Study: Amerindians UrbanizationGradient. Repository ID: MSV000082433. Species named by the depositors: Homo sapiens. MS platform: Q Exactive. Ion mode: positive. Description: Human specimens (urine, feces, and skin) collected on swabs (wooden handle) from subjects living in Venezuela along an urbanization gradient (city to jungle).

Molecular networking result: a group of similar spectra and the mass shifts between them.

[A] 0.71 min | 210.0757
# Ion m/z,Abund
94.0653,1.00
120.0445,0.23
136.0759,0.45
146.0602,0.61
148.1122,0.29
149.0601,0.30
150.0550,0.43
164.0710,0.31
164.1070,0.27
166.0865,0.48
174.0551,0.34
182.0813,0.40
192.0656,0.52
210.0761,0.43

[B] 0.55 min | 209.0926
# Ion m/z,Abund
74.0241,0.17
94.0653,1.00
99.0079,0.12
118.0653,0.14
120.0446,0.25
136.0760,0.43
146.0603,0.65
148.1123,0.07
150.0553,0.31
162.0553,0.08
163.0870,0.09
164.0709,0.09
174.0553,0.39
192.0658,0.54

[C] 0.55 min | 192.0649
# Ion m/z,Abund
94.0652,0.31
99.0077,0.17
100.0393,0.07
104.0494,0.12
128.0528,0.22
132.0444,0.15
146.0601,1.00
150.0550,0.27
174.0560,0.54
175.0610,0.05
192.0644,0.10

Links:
B to A: +0.9831, +O -HN
C to B: +17.0276, +H3N

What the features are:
B: Kynurenine, C10H12N2O3, [M+H]+, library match (level 2). SMILES O=C(CC(N)C(=O)O)c1ccccc1N
A: Peaks explained: 192.0656 C10H10NO3+, 166.0865 C9H12NO2+, 146.0602 C9H8NO+, 94.0653 C6H8N+. Likely formula C10H11NO4 ([M+H]+, ion C10H12NO4+). Confidence 0.98.
C: Peaks explained: 174.0560 C10H8NO2+, 146.0601 C9H8NO+, 94.0652 C6H8N+. Composition C10H10NO3+; not identified further. Confidence 1.00.
